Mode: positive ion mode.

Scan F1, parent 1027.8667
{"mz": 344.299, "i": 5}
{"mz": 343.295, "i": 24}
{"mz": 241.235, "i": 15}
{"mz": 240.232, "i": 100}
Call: Not annotated. Retention 4.3 min.

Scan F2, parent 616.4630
{"mz": 447.346, "i": 7}
{"mz": 301.284, "i": 15}
{"mz": 240.232, "i": 33} C15H30NO+
{"mz": 233.174, "i": 12} C12H25O4+
{"mz": 227.127, "i": 19} C12H19O4+
{"mz": 189.112, "i": 9} C9H17O4+
{"mz": 175.133, "i": 41} C9H19O3+
{"mz": 147.101, "i": 6} C7H15O3+
{"mz": 139.075, "i": 7} C8H11O2+
{"mz": 133.086, "i": 13}
{"mz": 125.096, "i": 12} C8H13O+
{"mz": 118.096, "i": 9}
{"mz": 117.091, "i": 100} C6H13O2+
{"mz": 115.076, "i": 10} C6H11O2+
{"mz": 103.076, "i": 19} C5H11O2+
{"mz": 97.102, "i": 7} C7H13+
{"mz": 89.060, "i": 24} C4H9O2+
{"mz": 87.045, "i": 7} C4H7O2+
Call: The ion is C30H66NO11+. Retention 4.5 min.

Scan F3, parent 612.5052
{"mz": 595.479, "i": 6} C32H67O9+ (loss of NH3)
{"mz": 534.317, "i": 24}
{"mz": 533.313, "i": 81}
{"mz": 489.287, "i": 10}
{"mz": 445.261, "i": 7}
{"mz": 371.227, "i": 6} C16H35O9+
{"mz": 311.294, "i": 10} C20H39O2+
{"mz": 249.042, "i": 5}
{"mz": 205.016, "i": 5}
{"mz": 177.112, "i": 19}
{"mz": 133.086, "i": 57}
{"mz": 117.091, "i": 8} C6H13O2+
{"mz": 97.102, "i": 7} C7H13+
{"mz": 90.063, "i": 5}
{"mz": 89.060, "i": 100}
{"mz": 87.045, "i": 8} C4H7O2+
{"mz": 85.102, "i": 17} C6H13+
{"mz": 83.086, "i": 4} C6H11+
Call: C32H70NO9+; most likely C32H66O9 as [M+NH4]+. No structure assigned. Retention 6.0 min.
Structure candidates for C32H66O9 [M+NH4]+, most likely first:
  CCCCCCCCCCCCCCCCOCCOCCOCCOCCOCCOCCOCCOCCO 43%
  none of these 57%

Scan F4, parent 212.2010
{"mz": 212.201, "i": 100} C13H26NO+ precursor
{"mz": 177.166, "i": 5}
{"mz": 172.170, "i": 28} C10H22NO+ (loss of C3H4)
{"mz": 153.091, "i": 8}
{"mz": 135.117, "i": 10} C10H15+ (loss of C3H11NO)
{"mz": 125.098, "i": 5}
{"mz": 121.101, "i": 10}
{"mz": 111.082, "i": 5}
{"mz": 107.086, "i": 10} C8H11+ (loss of C5H15NO)
{"mz": 99.045, "i": 6}
{"mz": 97.102, "i": 5}
{"mz": 97.066, "i": 6}
{"mz": 95.086, "i": 18} C7H11+ (loss of C6H15NO)
{"mz": 93.070, "i": 9} C7H9+ (loss of C6H17NO)
{"mz": 88.076, "i": 10} C4H10NO+ (loss of C9H16)
{"mz": 85.102, "i": 9} C6H13+ (loss of C7H13NO)
{"mz": 83.087, "i": 6}
{"mz": 81.071, "i": 14} C6H9+ (loss of C7H17NO)
Call: The ion is C13H26NO+. Retention 4.5 min.

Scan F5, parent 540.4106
{"mz": 215.164, "i": 11} C12H23O3+
{"mz": 199.169, "i": 5} C12H23O2+
{"mz": 175.133, "i": 7} C9H19O3+
{"mz": 158.126, "i": 11}
{"mz": 157.122, "i": 100} C9H17O2+
{"mz": 133.086, "i": 4}
{"mz": 117.091, "i": 16} C6H13O2+
{"mz": 115.076, "i": 31} C6H11O2+
{"mz": 101.096, "i": 10} C6H13O+
{"mz": 99.081, "i": 39} C6H11O+
{"mz": 97.065, "i": 6} C6H9O+
{"mz": 89.060, "i": 5} C4H9O2+
{"mz": 81.070, "i": 11} C6H9+
Call: C27H58NO9+; most likely C27H54O9 as [M+NH4]+. No structure assigned. Retention 5.1 min.
Structure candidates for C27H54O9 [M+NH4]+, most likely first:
  C=CCOCC(C)OCC(C)OCC(C)OCC(C)OCC(C)OCC(C)OCC(C)OCC(C)O (in silico) 20%
  none of these 80%

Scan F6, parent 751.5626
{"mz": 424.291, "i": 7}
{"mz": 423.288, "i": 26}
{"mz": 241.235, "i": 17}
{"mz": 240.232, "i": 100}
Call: No confident match or formula. Retention 4.3 min.

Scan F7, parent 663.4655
{"mz": 663.465, "i": 100} C33H68NaO11+ precursor
{"mz": 312.297, "i": 1}
{"mz": 311.294, "i": 5} C20H39O2+
{"mz": 309.279, "i": 2} C20H37O2+
{"mz": 307.263, "i": 1}
{"mz": 284.267, "i": 1}
{"mz": 283.263, "i": 6} C18H35O2+
{"mz": 177.112, "i": 3} C8H17O4+
{"mz": 146.094, "i": 1}
{"mz": 133.086, "i": 8}
{"mz": 124.081, "i": 1}
{"mz": 117.091, "i": 1} C6H13O2+
{"mz": 102.068, "i": 2}
{"mz": 95.086, "i": 2} C7H11+
{"mz": 89.060, "i": 14} C4H9O2+
{"mz": 87.045, "i": 4} C4H7O2+
{"mz": 81.070, "i": 1} C6H9+
{"mz": 80.055, "i": 2}
Call: C33H68NaO11+; most likely C33H68O11 as [M+Na]+. No structure assigned. Another ion of the same compound would help confirm this. Retention 5.6 min.

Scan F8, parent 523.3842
{"mz": 447.347, "i": 7}
{"mz": 215.164, "i": 5}
{"mz": 199.169, "i": 7} C12H23O2+
{"mz": 175.133, "i": 5} C9H19O3+
{"mz": 158.126, "i": 12}
{"mz": 157.122, "i": 100} C9H17O2+
{"mz": 133.086, "i": 7}
{"mz": 125.096, "i": 4} C8H13O+
{"mz": 117.091, "i": 20} C6H13O2+
{"mz": 115.076, "i": 53} C6H11O2+
{"mz": 107.086, "i": 5} C8H11+
{"mz": 101.096, "i": 11} C6H13O+
{"mz": 99.081, "i": 48} C6H11O+
{"mz": 97.065, "i": 14} C6H9O+
{"mz": 95.086, "i": 6} C7H11+
{"mz": 89.060, "i": 13} C4H9O2+
{"mz": 81.070, "i": 22} C6H9+
Call: The ion is C27H55O9+. Another ion of the same compound would help confirm this. Retention 5.1 min.

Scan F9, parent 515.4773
{"mz": 259.246, "i": 19}
{"mz": 258.243, "i": 100} C15H32NO2+
{"mz": 241.215, "i": 5}
{"mz": 240.232, "i": 20} C15H30NO+
{"mz": 89.060, "i": 5}
{"mz": 76.076, "i": 75} C3H10NO+
Call: The ion is C30H63N2O4+. Retention 5.1 min.

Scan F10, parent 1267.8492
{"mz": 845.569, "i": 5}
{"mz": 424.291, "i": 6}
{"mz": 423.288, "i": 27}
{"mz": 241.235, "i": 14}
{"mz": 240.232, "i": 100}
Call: No confident match or formula. Retention 4.3 min.

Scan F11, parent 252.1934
{"mz": 252.193, "i": 100} C13H27NNaO2+ precursor
{"mz": 240.127, "i": 6}
{"mz": 235.169, "i": 8}
{"mz": 224.092, "i": 7}
{"mz": 196.061, "i": 7}
{"mz": 191.179, "i": 6}
{"mz": 135.117, "i": 9} C10H15+ (loss of C3H12NNaO2)
{"mz": 133.101, "i": 8}
{"mz": 125.096, "i": 14} C8H13O+ (loss of C5H14NNaO)
{"mz": 121.102, "i": 8} C9H13+ (loss of C4H14NNaO2)
{"mz": 119.086, "i": 6} C9H11+ (loss of C4H16NNaO2)
{"mz": 111.081, "i": 11} C7H11O+ (loss of C6H16NNaO)
{"mz": 109.101, "i": 12} C8H13+ (loss of C5H14NNaO2)
{"mz": 107.086, "i": 14} C8H11+ (loss of C5H16NNaO2)
{"mz": 105.070, "i": 5} C8H9+ (loss of C5H18NNaO2)
{"mz": 95.086, "i": 19} C7H11+ (loss of C6H16NNaO2)
{"mz": 93.070, "i": 8} C7H9+ (loss of C6H18NNaO2)
{"mz": 81.070, "i": 14} C6H9+ (loss of C7H18NNaO2)
Call: C13H27NNaO2+; most likely C13H27NO2 as [M+Na]+. No structure assigned. Another ion of the same compound would help confirm this. Retention 4.4 min.

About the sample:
Listed for the study as a whole: Homo sapiens, environmental samples
Mass spectrometer: Orbitrap (Q-Exactive)
Study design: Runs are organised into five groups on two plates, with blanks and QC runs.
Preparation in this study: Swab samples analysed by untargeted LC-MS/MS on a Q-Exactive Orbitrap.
Material: swab
Repository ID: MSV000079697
